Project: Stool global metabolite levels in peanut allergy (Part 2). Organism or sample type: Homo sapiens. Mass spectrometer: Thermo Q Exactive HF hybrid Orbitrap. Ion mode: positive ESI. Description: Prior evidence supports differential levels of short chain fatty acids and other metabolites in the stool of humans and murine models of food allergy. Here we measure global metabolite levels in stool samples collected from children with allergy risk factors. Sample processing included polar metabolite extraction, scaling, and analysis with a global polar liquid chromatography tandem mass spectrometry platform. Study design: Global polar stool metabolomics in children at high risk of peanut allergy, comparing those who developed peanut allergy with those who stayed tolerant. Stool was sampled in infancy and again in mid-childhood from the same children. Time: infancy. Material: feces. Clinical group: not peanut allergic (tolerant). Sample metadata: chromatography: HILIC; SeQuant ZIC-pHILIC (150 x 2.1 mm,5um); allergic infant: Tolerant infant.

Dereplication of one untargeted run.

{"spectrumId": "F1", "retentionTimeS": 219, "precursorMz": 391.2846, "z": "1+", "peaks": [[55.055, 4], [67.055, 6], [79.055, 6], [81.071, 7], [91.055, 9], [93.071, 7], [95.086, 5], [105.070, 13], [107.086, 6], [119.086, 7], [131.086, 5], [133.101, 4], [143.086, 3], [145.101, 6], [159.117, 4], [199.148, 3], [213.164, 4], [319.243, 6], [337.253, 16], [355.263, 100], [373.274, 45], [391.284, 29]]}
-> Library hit: cholic acid; C24H40O5; [M+H-H2O]+; CC(CCC(=O)O)C1CCC2C3C(O)CC4CC(O)CCC4(C)C3CC(O)C12C. Belongs to Steroids and steroid derivatives.
Assigned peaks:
  m/z 55.055 C4H7+
  m/z 67.055 C5H7+
  m/z 79.055 C6H7+
  m/z 81.071 C6H9+
  m/z 91.055 C7H7+
  m/z 93.071 C7H9+
  m/z 95.086 C7H11+
  m/z 105.070 C8H9+
  m/z 107.086 C8H11+
  m/z 119.086 C9H11+
  m/z 131.086 C10H11+
  m/z 133.101 C10H13+
  m/z 143.086 C11H11+
  m/z 145.101 C11H13+
  m/z 159.117 C12H15+
  m/z 199.148 C15H19+
  m/z 213.164 C16H21+
  m/z 337.253 C24H33O+ (loss of 3 H2O)
  m/z 355.263 C24H35O2+ (loss of 2 H2O)
  m/z 373.274 C24H37O3+ (loss of H2O)
  m/z 391.284 C24H39O4+ precursor

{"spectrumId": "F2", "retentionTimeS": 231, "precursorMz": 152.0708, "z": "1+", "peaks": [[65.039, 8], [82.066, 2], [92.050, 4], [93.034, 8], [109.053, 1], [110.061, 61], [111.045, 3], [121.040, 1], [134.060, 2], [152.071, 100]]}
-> [M+H]+ of Acetaminophen (C8H9NO2); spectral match. CC(=O)Nc1ccc(O)cc1 Could also be 2-Acetamidophenol (CC(=O)Nc1ccccc1O). Belongs to Benzenoids / Phenols.
Assigned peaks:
  m/z 65.039 C5H5+ (loss of C3H5NO2)
  m/z 82.066 C5H8N+ (loss of C3H2O2)
  m/z 92.050 C6H6N+ (loss of C2H4O2)
  m/z 93.034 C6H5O+ (loss of C2H5NO)
  m/z 110.061 C6H8NO+ (loss of C2H2O)
  m/z 111.045 C6H7O2+ (loss of C2H3N)
  m/z 134.060 C8H8NO+ (loss of H2O)
  m/z 152.071 C8H10NO2+ precursor

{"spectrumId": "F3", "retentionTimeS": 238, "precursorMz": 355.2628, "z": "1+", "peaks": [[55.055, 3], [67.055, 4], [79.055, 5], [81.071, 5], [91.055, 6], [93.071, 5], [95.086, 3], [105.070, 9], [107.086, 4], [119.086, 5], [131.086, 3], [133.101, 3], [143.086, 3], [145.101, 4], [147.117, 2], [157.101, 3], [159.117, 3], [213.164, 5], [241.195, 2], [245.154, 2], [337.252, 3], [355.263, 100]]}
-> Ion formula C24H35O2+; adduct and structure open. Likely class: Steroids and steroid derivatives.
Assigned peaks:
  m/z 55.055 C4H7+
  m/z 67.055 C5H7+
  m/z 79.055 C6H7+
  m/z 81.071 C6H9+
  m/z 91.055 C7H7+
  m/z 93.071 C7H9+
  m/z 95.086 C7H11+
  m/z 105.070 C8H9+
  m/z 107.086 C8H11+
  m/z 119.086 C9H11+
  m/z 131.086 C10H11+
  m/z 133.101 C10H13+
  m/z 143.086 C11H11+
  m/z 145.101 C11H13+
  m/z 147.117 C11H15+
  m/z 157.101 C12H13+
  m/z 159.117 C12H15+
  m/z 213.164 C16H21+
  m/z 241.195 C18H25+
  m/z 245.154 C16H21O2+
  m/z 337.252 C24H33O+ (loss of H2O)
  m/z 355.263 C24H35O2+ precursor

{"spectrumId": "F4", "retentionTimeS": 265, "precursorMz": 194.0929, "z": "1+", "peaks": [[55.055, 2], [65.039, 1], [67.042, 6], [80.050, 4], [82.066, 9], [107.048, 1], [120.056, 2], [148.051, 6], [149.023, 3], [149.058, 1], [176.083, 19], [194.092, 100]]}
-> Best ion formula, uncertain: C9H12N3O2+.
Assigned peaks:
  m/z 55.055 C4H7+
  m/z 80.050 C5H6N+
  m/z 82.066 C5H8N+
  m/z 120.056 C6H6N3+ (loss of C3H6O2)
  m/z 148.051 C7H6N3O+ (loss of C2H6O)
  m/z 176.083 C9H10N3O+ (loss of H2O)
  m/z 194.092 C9H12N3O2+ precursor

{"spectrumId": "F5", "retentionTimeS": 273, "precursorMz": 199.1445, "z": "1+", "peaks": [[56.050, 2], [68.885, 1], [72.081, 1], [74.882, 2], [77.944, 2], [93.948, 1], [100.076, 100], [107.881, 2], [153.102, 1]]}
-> Ion formula C10H19N2O2+; adduct and structure open.
Assigned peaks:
  m/z 100.076 C5H10NO+ (loss of C5H9NO)

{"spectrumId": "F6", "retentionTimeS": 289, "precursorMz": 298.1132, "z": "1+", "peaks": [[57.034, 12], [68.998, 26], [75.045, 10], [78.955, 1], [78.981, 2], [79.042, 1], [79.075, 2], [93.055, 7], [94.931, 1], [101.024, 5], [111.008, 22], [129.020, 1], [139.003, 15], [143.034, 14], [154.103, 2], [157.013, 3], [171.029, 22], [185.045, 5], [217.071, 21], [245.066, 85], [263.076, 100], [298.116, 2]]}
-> Ion C10H20NO9+, likely [M+NH4]+ of C10H16O9; structure open.
Assigned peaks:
  m/z 57.034 C3H5O+
  m/z 68.998 C3HO2+
  m/z 75.045 C3H7O2+
  m/z 93.055 C3H9O3+
  m/z 101.024 C4H5O3+
  m/z 111.008 C5H3O3+
  m/z 143.034 C6H7O4+
  m/z 171.029 C7H7O5+
  m/z 185.045 C8H9O5+
  m/z 217.071 C9H13O6+ (loss of CH7NO3)
  m/z 245.066 C10H13O7+ (loss of 2 H2O + NH3)
  m/z 263.076 C10H15O8+ (loss of H2O + NH3)
  m/z 298.116 C10H20NO9+ precursor

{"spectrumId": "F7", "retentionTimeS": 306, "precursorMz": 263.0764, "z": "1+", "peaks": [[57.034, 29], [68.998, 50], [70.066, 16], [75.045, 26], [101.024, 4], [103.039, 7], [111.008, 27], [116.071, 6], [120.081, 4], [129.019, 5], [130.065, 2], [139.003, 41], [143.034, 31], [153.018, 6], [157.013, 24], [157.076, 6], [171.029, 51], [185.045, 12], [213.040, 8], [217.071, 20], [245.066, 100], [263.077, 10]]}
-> Formula only (level 4): ion C10H15O8+; adduct uncertain.
Assigned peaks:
  m/z 57.034 C3H5O+
  m/z 68.998 C3HO2+
  m/z 75.045 C3H7O2+
  m/z 101.024 C4H5O3+
  m/z 103.039 C4H7O3+
  m/z 111.008 C5H3O3+
  m/z 129.019 C5H5O4+
  m/z 143.034 C6H7O4+
  m/z 153.018 C7H5O4+
  m/z 157.013 C6H5O5+
  m/z 171.029 C7H7O5+ (loss of C3H8O3)
  m/z 185.045 C8H9O5+ (loss of C2H6O3)
  m/z 213.040 C9H9O6+ (loss of CH6O2)
  m/z 217.071 C9H13O6+ (loss of CH2O2)
  m/z 245.066 C10H13O7+ (loss of H2O)
  m/z 263.077 C10H15O8+ precursor

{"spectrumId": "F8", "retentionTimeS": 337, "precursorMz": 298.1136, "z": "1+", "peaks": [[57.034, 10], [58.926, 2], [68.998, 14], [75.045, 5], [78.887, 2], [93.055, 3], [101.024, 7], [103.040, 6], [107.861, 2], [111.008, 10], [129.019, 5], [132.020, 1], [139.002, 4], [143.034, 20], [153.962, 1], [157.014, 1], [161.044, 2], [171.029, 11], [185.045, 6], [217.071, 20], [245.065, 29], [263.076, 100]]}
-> Ion C10H20NO9+, likely [M+NH4]+ of C10H16O9; structure open.
Assigned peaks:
  m/z 57.034 C3H5O+
  m/z 68.998 C3HO2+
  m/z 75.045 C3H7O2+
  m/z 101.024 C4H5O3+
  m/z 103.040 C4H7O3+
  m/z 111.008 C5H3O3+
  m/z 129.019 C5H5O4+
  m/z 143.034 C6H7O4+
  m/z 171.029 C7H7O5+
  m/z 185.045 C8H9O5+
  m/z 217.071 C9H13O6+ (loss of CH7NO3)
  m/z 245.065 C10H13O7+ (loss of 2 H2O + NH3)
  m/z 263.076 C10H15O8+ (loss of H2O + NH3)

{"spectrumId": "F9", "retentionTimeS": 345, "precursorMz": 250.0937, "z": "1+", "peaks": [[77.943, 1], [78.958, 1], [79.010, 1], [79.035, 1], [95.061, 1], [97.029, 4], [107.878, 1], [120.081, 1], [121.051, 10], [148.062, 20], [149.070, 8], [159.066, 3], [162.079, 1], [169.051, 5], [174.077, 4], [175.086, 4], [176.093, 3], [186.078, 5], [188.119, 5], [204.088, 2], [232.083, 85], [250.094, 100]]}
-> Ion C10H12N5O3+, likely [M+H]+ of C10H11N5O3; structure open.
Ranked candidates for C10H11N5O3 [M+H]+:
  O=C(O)C(=CCNc1ncnc2nc[nH]c12)CO (in silico), p=8%
  8,5'-Cyclo-2'-deoxyadenosine, Nc1ncnc2c1nc1n2C2CC(O)C(O2)C1O, p=6%
  other, p=86%
Assigned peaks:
  m/z 97.029 C5H5O2+
  m/z 121.051 C5H5N4+
  m/z 148.062 C6H6N5+
  m/z 169.051 C9H5N4+ (loss of CH7NO3)
  m/z 174.077 C8H8N5+ (loss of C2H4O3)
  m/z 176.093 C8H10N5+ (loss of C2H2O3)
  m/z 186.078 C9H8N5+ (loss of CH2O2 + H2O)
  m/z 232.083 C10H10N5O2+ (loss of H2O)
  m/z 250.094 C10H12N5O3+ precursor

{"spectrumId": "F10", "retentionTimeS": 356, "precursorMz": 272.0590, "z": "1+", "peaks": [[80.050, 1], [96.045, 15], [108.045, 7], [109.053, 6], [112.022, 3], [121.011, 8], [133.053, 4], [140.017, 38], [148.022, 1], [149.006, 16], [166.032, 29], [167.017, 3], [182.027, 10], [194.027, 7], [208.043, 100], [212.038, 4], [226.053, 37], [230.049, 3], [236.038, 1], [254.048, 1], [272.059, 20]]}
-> Ion C11H14NO5S+, likely [M+H]+ of C11H13NO5S; structure open.
Ranked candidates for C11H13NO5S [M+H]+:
  CC(=O)Nc1ccc(O)c(SCC(O)C(=O)O)c1 (in silico), p=22%
  other, p=78%
Assigned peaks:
  m/z 96.045 C5H6NO+
  m/z 108.045 C6H6NO+
  m/z 121.011 C7H5S+
  m/z 140.017 C6H6NOS+
  m/z 149.006 C8H5OS+
  m/z 166.032 C8H8NOS+
  m/z 182.027 C8H8NO2S+ (loss of C3H6O3)
  m/z 194.027 C9H8NO2S+ (loss of C2H6O3)
  m/z 208.043 C10H10NO2S+ (loss of CH2O2 + H2O)
  m/z 226.053 C10H12NO3S+ (loss of CH2O2)
  m/z 272.059 C11H14NO5S+ precursor

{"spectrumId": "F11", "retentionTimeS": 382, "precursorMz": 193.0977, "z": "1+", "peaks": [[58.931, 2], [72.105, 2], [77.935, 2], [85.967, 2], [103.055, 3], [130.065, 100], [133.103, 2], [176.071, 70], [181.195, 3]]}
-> Ion formula C10H13N2O2+; adduct and structure open.
Ranked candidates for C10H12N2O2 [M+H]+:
  5,6-Dihydroxytryptamine, NCCc1c[nH]c2cc(O)c(O)cc12, p=11%
  other, p=89%
Assigned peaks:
  m/z 130.065 C9H8N+ (loss of CH5NO2)
  m/z 176.071 C10H10NO2+ (loss of NH3)

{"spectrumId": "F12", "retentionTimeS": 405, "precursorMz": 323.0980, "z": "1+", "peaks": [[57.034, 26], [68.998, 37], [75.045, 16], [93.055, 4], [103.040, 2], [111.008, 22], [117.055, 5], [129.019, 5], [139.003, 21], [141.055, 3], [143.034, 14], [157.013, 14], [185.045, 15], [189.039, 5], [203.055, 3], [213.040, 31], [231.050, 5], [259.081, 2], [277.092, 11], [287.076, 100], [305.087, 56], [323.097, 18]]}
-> Ion formula C12H19O10+; adduct and structure open.
Assigned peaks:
  m/z 57.034 C3H5O+
  m/z 68.998 C3HO2+
  m/z 75.045 C3H7O2+
  m/z 111.008 C5H3O3+
  m/z 117.055 C5H9O3+
  m/z 129.019 C5H5O4+
  m/z 143.034 C6H7O4+
  m/z 157.013 C6H5O5+
  m/z 185.045 C8H9O5+
  m/z 189.039 C7H9O6+
  m/z 213.040 C9H9O6+
  m/z 231.050 C9H11O7+ (loss of C3H8O3)
  m/z 277.092 C11H17O8+ (loss of CH2O2)
  m/z 287.076 C12H15O8+ (loss of 2 H2O)
  m/z 305.087 C12H17O9+ (loss of H2O)
  m/z 323.097 C12H19O10+ precursor

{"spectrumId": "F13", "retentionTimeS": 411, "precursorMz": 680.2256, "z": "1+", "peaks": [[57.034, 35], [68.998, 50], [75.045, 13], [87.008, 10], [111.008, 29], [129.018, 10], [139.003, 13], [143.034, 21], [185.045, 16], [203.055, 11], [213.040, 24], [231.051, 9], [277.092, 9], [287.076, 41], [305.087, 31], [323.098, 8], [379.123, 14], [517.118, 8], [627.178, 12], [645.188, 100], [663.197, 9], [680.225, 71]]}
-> Ion C24H42NO21+, likely [M+NH4]+ of C24H38O21; structure open. Likely class: Carboxylic acids and derivatives.
Assigned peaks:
  m/z 57.034 C3H5O+
  m/z 68.998 C3HO2+
  m/z 75.045 C3H7O2+
  m/z 87.008 C3H3O3+
  m/z 111.008 C5H3O3+
  m/z 129.018 C5H5O4+
  m/z 143.034 C6H7O4+
  m/z 185.045 C8H9O5+
  m/z 203.055 C8H11O6+
  m/z 213.040 C9H9O6+
  m/z 231.051 C9H11O7+
  m/z 277.092 C11H17O8+
  m/z 287.076 C12H15O8+
  m/z 305.087 C12H17O9+
  m/z 323.098 C12H19O10+
  m/z 379.123 C15H23O11+
  m/z 627.178 C24H35O19+ (loss of 2 H2O + NH3)
  m/z 645.188 C24H37O20+ (loss of H2O + NH3)
  m/z 663.197 C24H39O21+ (loss of NH3)
  m/z 680.225 C24H42NO21+ precursor

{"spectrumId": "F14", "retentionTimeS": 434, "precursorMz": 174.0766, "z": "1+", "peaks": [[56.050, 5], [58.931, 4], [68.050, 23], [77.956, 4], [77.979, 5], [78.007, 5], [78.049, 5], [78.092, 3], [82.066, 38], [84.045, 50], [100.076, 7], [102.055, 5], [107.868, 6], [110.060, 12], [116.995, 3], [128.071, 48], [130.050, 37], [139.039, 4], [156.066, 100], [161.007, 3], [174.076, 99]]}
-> Ion formula C7H12NO4+; adduct and structure open.
Ranked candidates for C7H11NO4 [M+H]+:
  1-(2-hydroxyethyl)-5-oxopyrrolidine-2-carboxylic acid, O=C(O)C1CCC(=O)N1CCO, p=16%
  4-amino-5,6-dioxoheptanoic acid, CC(=O)C(=O)C(N)CCC(=O)O, p=4%
  CC(=O)C(=O)NCCCC(=O)O (in silico), p=3%
  other, p=77%
Assigned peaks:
  m/z 56.050 C3H6N+
  m/z 68.050 C4H6N+
  m/z 82.066 C5H8N+ (loss of C2H4O4)
  m/z 84.045 C4H6NO+ (loss of C3H6O3)
  m/z 100.076 C5H10NO+ (loss of C2H2O3)
  m/z 102.055 C4H8NO2+ (loss of C3H4O2)
  m/z 110.060 C6H8NO+ (loss of CH2O2 + H2O)
  m/z 128.071 C6H10NO2+ (loss of CH2O2)
  m/z 130.050 C5H8NO3+ (loss of C2H4O)
  m/z 139.039 C7H7O3+ (loss of H2O + NH3)
  m/z 156.066 C7H10NO3+ (loss of H2O)
  m/z 174.076 C7H12NO4+ precursor

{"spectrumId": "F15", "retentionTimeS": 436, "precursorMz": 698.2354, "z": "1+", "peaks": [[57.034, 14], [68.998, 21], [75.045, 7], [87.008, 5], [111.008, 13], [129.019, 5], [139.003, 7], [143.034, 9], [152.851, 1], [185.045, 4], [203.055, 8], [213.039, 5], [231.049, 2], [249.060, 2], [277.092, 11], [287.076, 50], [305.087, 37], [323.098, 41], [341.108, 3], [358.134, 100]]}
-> Ion C24H44NO22+, likely [2M+NH4]+ of C12H20O11; structure open. This ion alone may not settle the call.
Assigned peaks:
  m/z 57.034 C3H5O+
  m/z 68.998 C3HO2+
  m/z 75.045 C3H7O2+
  m/z 87.008 C3H3O3+
  m/z 111.008 C5H3O3+
  m/z 129.019 C5H5O4+
  m/z 143.034 C6H7O4+
  m/z 185.045 C8H9O5+
  m/z 203.055 C8H11O6+
  m/z 213.039 C9H9O6+
  m/z 277.092 C11H17O8+
  m/z 287.076 C12H15O8+
  m/z 305.087 C12H17O9+
  m/z 323.098 C12H19O10+
  m/z 358.134 C12H24NO11+

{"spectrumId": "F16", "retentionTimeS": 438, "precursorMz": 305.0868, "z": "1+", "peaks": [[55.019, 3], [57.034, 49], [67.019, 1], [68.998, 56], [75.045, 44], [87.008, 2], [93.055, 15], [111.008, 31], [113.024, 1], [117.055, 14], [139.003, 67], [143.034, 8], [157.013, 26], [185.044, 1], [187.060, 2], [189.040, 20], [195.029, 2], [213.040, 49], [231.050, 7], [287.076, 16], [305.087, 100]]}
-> Best ion formula, uncertain: C12H17O9+. Possibly an in-source product of F15.
Assigned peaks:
  m/z 55.019 C3H3O+
  m/z 57.034 C3H5O+
  m/z 68.998 C3HO2+
  m/z 75.045 C3H7O2+
  m/z 93.055 C3H9O3+
  m/z 111.008 C5H3O3+
  m/z 117.055 C5H9O3+
  m/z 143.034 C6H7O4+
  m/z 157.013 C6H5O5+
  m/z 189.040 C7H9O6+
  m/z 213.040 C9H9O6+ (loss of C3H8O3)
  m/z 231.050 C9H11O7+ (loss of C3H6O2)
  m/z 287.076 C12H15O8+ (loss of H2O)
  m/z 305.087 C12H17O9+ precursor

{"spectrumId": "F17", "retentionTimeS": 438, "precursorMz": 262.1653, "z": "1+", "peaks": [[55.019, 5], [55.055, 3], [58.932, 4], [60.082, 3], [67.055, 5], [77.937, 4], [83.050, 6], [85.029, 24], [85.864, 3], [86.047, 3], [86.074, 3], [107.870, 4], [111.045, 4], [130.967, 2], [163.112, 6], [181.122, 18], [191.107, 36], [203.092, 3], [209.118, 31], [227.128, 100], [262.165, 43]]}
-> Ion C12H24NO5+, likely [M+NH4]+ of C12H20O5; structure open.
Assigned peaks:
  m/z 55.019 C3H3O+
  m/z 67.055 C5H7+
  m/z 83.050 C5H7O+
  m/z 85.029 C4H5O2+
  m/z 163.112 C11H15O+ (loss of CH9NO4)
  m/z 181.122 C11H17O2+ (loss of CH7NO3)
  m/z 191.107 C12H15O2+ (loss of H9NO3)
  m/z 209.118 C12H17O3+ (loss of 2 H2O + NH3)
  m/z 227.128 C12H19O4+ (loss of H2O + NH3)
  m/z 262.165 C12H24NO5+ precursor

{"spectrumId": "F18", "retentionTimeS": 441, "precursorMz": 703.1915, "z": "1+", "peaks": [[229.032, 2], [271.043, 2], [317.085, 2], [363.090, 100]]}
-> Ion C24H40NaO22+, likely [2M+Na]+ of C12H20O11; structure open. This ion alone may not settle the call.
Assigned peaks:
  m/z 363.090 C12H20NaO11+

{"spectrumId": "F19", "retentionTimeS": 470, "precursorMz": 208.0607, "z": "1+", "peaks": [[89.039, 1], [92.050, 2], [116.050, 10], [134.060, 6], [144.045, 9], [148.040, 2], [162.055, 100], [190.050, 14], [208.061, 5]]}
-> Ion C10H10NO4+, likely [M+H]+ of C10H9NO4; structure open. Likely class: Indoles and derivatives.
Ranked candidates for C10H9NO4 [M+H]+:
  2-(7-hydroxy-2-oxo-1,3-dihydroindol-3-yl)acetic acid, O=C(O)CC1C(=O)Nc2c(O)cccc21, p=14%
  2-(6-hydroxy-2-oxo-1,3-dihydroindol-3-yl)acetic acid, O=C(O)CC1C(=O)Nc2cc(O)ccc21, p=5%
  2-(5-hydroxy-2-oxo-1,3-dihydroindol-3-yl)acetic acid, O=C(O)CC1C(=O)Nc2ccc(O)cc21 (in silico), p=3%
  other, p=78%
Assigned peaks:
  m/z 116.050 C8H6N+ (loss of C2H4O4)
  m/z 134.060 C8H8NO+ (loss of C2H2O3)
  m/z 144.045 C9H6NO+ (loss of CH2O2 + H2O)
  m/z 162.055 C9H8NO2+ (loss of CH2O2)
  m/z 190.050 C10H8NO3+ (loss of H2O)
  m/z 208.061 C10H10NO4+ precursor

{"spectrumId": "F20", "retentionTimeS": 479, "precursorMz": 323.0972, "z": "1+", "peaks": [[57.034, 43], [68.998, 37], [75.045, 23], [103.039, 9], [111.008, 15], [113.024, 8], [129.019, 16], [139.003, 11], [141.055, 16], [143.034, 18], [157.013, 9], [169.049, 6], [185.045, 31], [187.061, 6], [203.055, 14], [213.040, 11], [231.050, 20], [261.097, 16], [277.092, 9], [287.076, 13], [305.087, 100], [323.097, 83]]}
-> Ion formula C12H19O10+; adduct and structure open.
Assigned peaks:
  m/z 57.034 C3H5O+
  m/z 68.998 C3HO2+
  m/z 75.045 C3H7O2+
  m/z 103.039 C4H7O3+
  m/z 111.008 C5H3O3+
  m/z 113.024 C5H5O3+
  m/z 129.019 C5H5O4+
  m/z 141.055 C7H9O3+
  m/z 143.034 C6H7O4+
  m/z 157.013 C6H5O5+
  m/z 169.049 C8H9O4+
  m/z 185.045 C8H9O5+
  m/z 187.061 C8H11O5+
  m/z 203.055 C8H11O6+
  m/z 213.040 C9H9O6+
  m/z 231.050 C9H11O7+ (loss of C3H8O3)
  m/z 261.097 C11H17O7+ (loss of CH2O3)
  m/z 277.092 C11H17O8+ (loss of CH2O2)
  m/z 287.076 C12H15O8+ (loss of 2 H2O)
  m/z 305.087 C12H17O9+ (loss of H2O)
  m/z 323.097 C12H19O10+ precursor

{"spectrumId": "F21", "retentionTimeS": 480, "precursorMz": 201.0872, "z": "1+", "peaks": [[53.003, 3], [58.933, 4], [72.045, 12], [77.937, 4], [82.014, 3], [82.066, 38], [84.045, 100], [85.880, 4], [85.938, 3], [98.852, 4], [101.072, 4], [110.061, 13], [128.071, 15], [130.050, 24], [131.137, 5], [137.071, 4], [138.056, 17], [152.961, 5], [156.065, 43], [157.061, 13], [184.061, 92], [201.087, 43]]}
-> Ion formula C8H13N2O4+; adduct and structure open. Likely class: Carboxylic acids and derivatives.
Assigned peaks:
  m/z 72.045 C3H6NO+
  m/z 82.066 C5H8N+
  m/z 84.045 C4H6NO+
  m/z 110.061 C6H8NO+ (loss of C2H5NO3)
  m/z 128.071 C6H10NO2+ (loss of C2H3NO2)
  m/z 130.050 C5H8NO3+ (loss of C3H5NO)
  m/z 138.056 C7H8NO2+ (loss of CH5NO2)
  m/z 156.065 C7H10NO3+ (loss of CH3NO)
  m/z 157.061 C6H9N2O3+ (loss of C2H4O)
  m/z 184.061 C8H10NO4+ (loss of NH3)
  m/z 201.087 C8H13N2O4+ precursor

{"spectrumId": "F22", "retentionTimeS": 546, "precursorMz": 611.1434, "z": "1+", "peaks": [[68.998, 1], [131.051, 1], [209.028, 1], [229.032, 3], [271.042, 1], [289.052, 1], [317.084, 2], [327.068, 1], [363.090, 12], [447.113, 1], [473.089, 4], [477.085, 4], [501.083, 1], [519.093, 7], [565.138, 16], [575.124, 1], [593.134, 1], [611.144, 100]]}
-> Ion C21H32NaO19+, likely [M+Na]+ of C21H32O19; structure open. Likely class: Carboxylic acids and derivatives. This ion alone may not settle the call.
Assigned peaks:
  m/z 68.998 C3HO2+
  m/z 229.032 C7H10NaO7+
  m/z 271.042 C9H12NaO8+
  m/z 363.090 C12H20NaO11+
  m/z 477.085 C16H22NaO15+
  m/z 565.138 C20H30NaO17+ (loss of CH2O2)
  m/z 611.144 C21H32NaO19+ precursor

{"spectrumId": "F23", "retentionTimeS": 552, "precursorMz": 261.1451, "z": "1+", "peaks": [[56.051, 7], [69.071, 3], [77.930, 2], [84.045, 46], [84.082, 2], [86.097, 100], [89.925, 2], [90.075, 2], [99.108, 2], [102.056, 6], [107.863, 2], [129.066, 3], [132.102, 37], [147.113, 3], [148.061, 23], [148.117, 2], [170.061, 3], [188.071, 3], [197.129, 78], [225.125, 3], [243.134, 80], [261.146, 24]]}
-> Ion C11H21N2O5+, likely [M+H]+ of C11H20N2O5; structure open. Likely class: Carboxylic acids and derivatives.
Ranked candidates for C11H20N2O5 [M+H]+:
  glutamylisoleucine, CCC(C)C(NC(=O)C(N)CCC(=O)O)C(=O)O, p=43%
  Glu-Leu, CC(C)CC(NC(=O)C(N)CCC(=O)O)C(=O)O, p=3%
  gamma-Glu-Ile, CCC(C)C(NC(=O)CCC(N)C(=O)O)C(=O)O, p=3%
  other, p=51%
Assigned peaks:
  m/z 56.051 C3H6N+
  m/z 84.045 C4H6NO+
  m/z 86.097 C5H12N+
  m/z 102.056 C4H8NO2+
  m/z 132.102 C6H14NO2+
  m/z 148.061 C5H10NO4+
  m/z 197.129 C10H17N2O2+ (loss of CH2O2 + H2O)
  m/z 243.134 C11H19N2O4+ (loss of H2O)
  m/z 261.146 C11H21N2O5+ precursor

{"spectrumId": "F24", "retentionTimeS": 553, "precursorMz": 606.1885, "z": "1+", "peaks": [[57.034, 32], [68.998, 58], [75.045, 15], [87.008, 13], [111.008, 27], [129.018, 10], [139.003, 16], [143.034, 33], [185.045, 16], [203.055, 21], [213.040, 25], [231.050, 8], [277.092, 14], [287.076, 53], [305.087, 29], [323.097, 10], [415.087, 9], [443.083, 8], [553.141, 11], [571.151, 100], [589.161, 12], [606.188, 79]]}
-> Ion C21H36NO19+, likely [M+NH4]+ of C21H32O19; structure open. Likely class: Carboxylic acids and derivatives.
Ranked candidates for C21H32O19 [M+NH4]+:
  O=C(CC(O)(CC(=O)OCC(O)COC(=O)CC(O)(CC(=O)OCC(O)CO)C(=O)O)C(=O)O)OCC(O)CO (in silico), p=17%
  O=C(O)CC(O)(CC(=O)OCC(O)COC(=O)CC(O)(CC(=O)OCC(O)CO)C(=O)O)C(=O)OCC(O)CO (in silico), p=3%
  other, p=80%
Assigned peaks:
  m/z 57.034 C3H5O+
  m/z 68.998 C3HO2+
  m/z 75.045 C3H7O2+
  m/z 87.008 C3H3O3+
  m/z 111.008 C5H3O3+
  m/z 129.018 C5H5O4+
  m/z 143.034 C6H7O4+
  m/z 185.045 C8H9O5+
  m/z 203.055 C8H11O6+
  m/z 213.040 C9H9O6+
  m/z 231.050 C9H11O7+
  m/z 277.092 C11H17O8+
  m/z 287.076 C12H15O8+
  m/z 305.087 C12H17O9+
  m/z 323.097 C12H19O10+
  m/z 443.083 C18H19O13+
  m/z 553.141 C21H29O17+ (loss of 2 H2O + NH3)
  m/z 571.151 C21H31O18+ (loss of H2O + NH3)
  m/z 589.161 C21H33O19+ (loss of NH3)
  m/z 606.188 C21H36NO19+ precursor

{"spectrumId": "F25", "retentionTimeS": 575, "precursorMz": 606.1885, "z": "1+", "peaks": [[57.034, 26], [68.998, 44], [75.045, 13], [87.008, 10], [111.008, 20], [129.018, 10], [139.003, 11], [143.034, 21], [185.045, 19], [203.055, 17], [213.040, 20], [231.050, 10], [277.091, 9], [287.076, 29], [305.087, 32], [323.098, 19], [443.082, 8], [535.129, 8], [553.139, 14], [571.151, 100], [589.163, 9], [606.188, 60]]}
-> Ion C21H36NO19+, likely [M+NH4]+ of C21H32O19; structure open. Likely class: Carboxylic acids and derivatives.
Ranked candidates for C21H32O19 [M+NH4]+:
  O=C(CC(O)(CC(=O)OCC(O)COC(=O)CC(O)(CC(=O)OCC(O)CO)C(=O)O)C(=O)O)OCC(O)CO (in silico), p=17%
  O=C(O)CC(O)(CC(=O)OCC(O)COC(=O)CC(O)(CC(=O)OCC(O)CO)C(=O)O)C(=O)OCC(O)CO (in silico), p=3%
  other, p=80%
Assigned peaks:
  m/z 57.034 C3H5O+
  m/z 68.998 C3HO2+
  m/z 75.045 C3H7O2+
  m/z 87.008 C3H3O3+
  m/z 111.008 C5H3O3+
  m/z 129.018 C5H5O4+
  m/z 143.034 C6H7O4+
  m/z 185.045 C8H9O5+
  m/z 203.055 C8H11O6+
  m/z 213.040 C9H9O6+
  m/z 231.050 C9H11O7+
  m/z 287.076 C12H15O8+
  m/z 305.087 C12H17O9+
  m/z 323.098 C12H19O10+
  m/z 443.082 C18H19O13+
  m/z 535.129 C21H27O16+ (loss of H9NO3)
  m/z 571.151 C21H31O18+ (loss of H2O + NH3)
  m/z 589.163 C21H33O19+ (loss of NH3)
  m/z 606.188 C21H36NO19+ precursor
